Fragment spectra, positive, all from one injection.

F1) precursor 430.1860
[68.0498, 15]
[70.0654, 377]
[98.0600, 114] (C5H8NO+)
[100.0756, 44] (C5H10NO+)
[112.0755, 15] (C6H10NO+)
[114.0550, 23] (C5H8NO2+)
[116.0704, 86] (C5H10NO2+)
[128.0705, 346] (C6H10NO2+)
[156.0654, 679] (C7H10NO3+)
[191.0701, 31] (C11H11O3+)
[219.0651, 887] (C12H11O4+)
[231.0654, 79] (C13H11O4+ (loss of C10H17NO3))
[259.0599, 154] (C14H11O5+ (loss of C9H17NO2))
[271.0880, 24]
[274.1197, 41]
[275.1265, 19]
[287.1273, 29] (C17H19O4+ (loss of C6H9NO3))
[315.1216, 56] (C18H19O5+ (loss of C5H9NO2))
[374.1233, 999] (C19H20NO7+ (loss of C4H8))
[430.1856, 287] (C23H28NO7+ (precursor))
-> Level 3: C23H27NO7 | [M+H]+ | C(Oc1cc2c(c3oc(=O)c(C)c(C)c13)CCC(C)(C)O2)C(=O)N1CCCC1C(=O)O or isomer. Belongs to Phenylpropanoids and polyketides / Coumarins and derivatives. Observed at 435 s.

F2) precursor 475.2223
[55.0546, 30]
[191.1177, 72] (C11H15N2O+)
[197.0958, 19] (C14H13O+)
[201.0543, 21] (C12H9O3+)
[215.1065, 21] (C14H15O2+)
[225.0914, 14] (C15H13O2+)
[243.1015, 999] (C15H15O3+)
[257.1171, 86] (C16H17O3+)
[285.1120, 937] (C17H17O4+ (loss of C11H14N2O))
[475.2225, 201] (C28H31N2O5+ (precursor))
-> C28H30N2O5, [M+H]+, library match (level 2). SMILES C=C(C)COc1ccc2c(C)c(CCC(=O)N3CC4CC(C3)c3cccc(=O)n3C4)c(=O)oc2c1 Regioisomers cannot be ruled out by MS2. Belongs to Lupin alkaloids. Observed at 437 s.

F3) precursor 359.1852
[95.0491, 159] (C6H7O+)
[97.0283, 60] (C5H5O2+)
[105.0700, 55] (C8H9+)
[107.0854, 76] (C8H11+)
[123.0439, 539] (C7H7O2+)
[133.1012, 52] (C10H13+)
[143.0851, 81] (C11H11+)
[147.0801, 102] (C10H11O+)
[151.0752, 589] (C9H11O2+)
[155.0701, 801] (C8H11O3+)
[161.0597, 63] (C10H9O2+ (loss of C11H18O3))
[161.0959, 204] (C11H13O+ (loss of C10H14O4))
[165.0909, 356] (C10H13O2+ (loss of C11H14O3))
[177.0909, 261] (C11H13O2+ (loss of C10H14O3))
[179.0696, 52] (C10H11O3+ (loss of C11H16O2))
[189.0908, 378] (C12H13O2+ (loss of C9H14O3))
[191.1064, 83] (C12H15O2+ (loss of C9H12O3))
[203.1060, 78] (C13H15O2+ (loss of C8H12O3))
[205.1220, 115] (C13H17O2+ (loss of C8H10O3))
[217.1222, 60] (C14H17O2+ (loss of C7H10O3))
[221.1172, 92] (C13H17O3+ (loss of C8H10O2))
[229.1214, 54] (C15H17O2+ (loss of C6H10O3))
[231.1375, 52] (C15H19O2+ (loss of C6H8O3))
[243.1380, 73] (C16H19O2+ (loss of C5H8O3))
[281.1528, 52] (C19H21O2+ (loss of C2H6O3))
[299.1643, 53] (C19H23O3+ (loss of C2H4O2))
[327.1591, 112] (C20H23O4+ (loss of CH4O))
[359.1849, 999] (C21H27O5+ (precursor))
-> Composition C21H27O5+; not identified further. Likely class: Benzene and substituted derivatives. Observed at 439 s.

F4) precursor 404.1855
[56.0499, 235] (C3H6N+)
[58.0655, 32]
[67.0545, 30]
[72.0447, 12]
[74.0603, 34]
[86.0601, 28]
[87.0679, 16]
[93.0701, 22]
[94.0777, 27]
[95.0133, 14]
[95.0855, 280] (C7H11+)
[110.0961, 13]
[111.1043, 22]
[112.1120, 253] (C7H14N+)
[138.0909, 20]
[138.1276, 114] (C9H16N+)
[140.1062, 21]
[152.1069, 12]
[166.1224, 40]
[167.1303, 175]
[195.0802, 11]
[197.0965, 24]
[237.0912, 22]
[239.0702, 999] (C15H11O3+ (loss of C10H15NO))
[265.0858, 522] (C17H13O3+ (loss of C8H13NO))
[293.0805, 63] (C18H13O4+ (loss of C7H13N))
[310.1074, 243] (C18H16NO4+ (loss of C7H10))
[404.1857, 357] (C25H26NO4+ (precursor))
-> The ion is best explained as C25H26NO4+. Observed at 443 s.

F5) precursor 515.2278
[57.0703, 26]
[83.0493, 52]
[106.0651, 36] (C7H8N+)
[119.0603, 50] (C7H7N2+)
[121.0646, 331]
[132.0442, 51] (C8H6NO+)
[135.0445, 31]
[135.0551, 57] (C7H7N2O+)
[146.0599, 83] (C9H8NO+)
[147.0551, 523] (C8H7N2O+)
[148.0627, 21]
[163.1229, 289] (C10H15N2+)
[173.1070, 19] (C11H13N2+)
[175.0862, 20] (C10H11N2O+)
[179.0450, 47] (C8H7N2O3+)
[189.1023, 108] (C11H13N2O+)
[191.1173, 92] (C11H15N2O+)
[217.0971, 336] (C12H13N2O2+)
[244.1079, 503] (C13H14N3O2+)
[265.1703, 77] (C18H21N2+)
[279.1127, 63] (C17H15N2O2+)
[293.1639, 46] (C19H21N2O+)
[308.1758, 178] (C19H22N3O+)
[319.1438, 39] (C20H19N2O2+ (loss of C9H12N2O3))
[325.1181, 28]
[336.1704, 999] (C20H22N3O2+ (loss of C9H9NO3))
[364.1651, 126]
[417.1203, 18]
-> Level 3: C29H30N4O5 | [M+H]+ | CC(C)C1C(=O)Nc2ccccc2N1C(=O)NC(Cc1ccccc1)C(=O)NC(C(=O)O)c1ccccc1 or isomer. Compound class: Organic acids and derivatives > Carboxylic acids and derivatives. Observed at 444 s.

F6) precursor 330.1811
[55.0546, 30]
[57.0704, 49] (C4H9+)
[83.0492, 106] (C5H7O+)
[83.1161, 15]
[119.0604, 166] (C7H7N2+)
[133.0392, 34]
[135.0553, 157] (C7H7N2O+ (loss of C11H17NO2))
[147.0552, 999] (C8H7N2O+ (loss of C10H17NO2))
[161.0712, 26]
[163.1228, 251] (C10H15N2+ (loss of C8H9NO3))
[175.0860, 38]
[179.0450, 110] (C8H7N2O3+ (loss of C10H17N))
[189.1022, 174] (C11H13N2O+ (loss of C7H11NO2))
[217.0971, 795] (C12H13N2O2+ (loss of C6H11NO))
[246.1245, 22]
[274.1910, 119] (C16H24N3O+ (loss of C2O2))
[302.1861, 592] (C17H24N3O2+ (loss of CO))
-> Best ion formula, uncertain: C18H24N3O3+. Observed at 446 s.

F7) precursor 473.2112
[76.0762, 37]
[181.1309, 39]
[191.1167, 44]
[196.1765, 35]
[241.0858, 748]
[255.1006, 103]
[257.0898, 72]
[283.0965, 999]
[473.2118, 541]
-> No annotation. Observed at 447 s.

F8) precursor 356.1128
[121.0283, 213] (C7H5O2+)
[138.0548, 29]
[145.0280, 106] (C9H5O2+)
[177.0544, 999] (C10H9O3+ (loss of C9H9NO3))
[194.0798, 20]
[219.0649, 70] (C12H11O4+ (loss of C7H7NO2))
-> Composition C19H18NO6+; not identified further. Observed at 448 s.

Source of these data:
Acquired on: Q Exactive
Preparation in this study: Natural product library mixture, with and without UV exposure, analysed by LC-MS on a Q Exactive.
Material: natural products mixture
Treatment: no UV (control)
Project: NIH Natural products mixture exposed to UV light
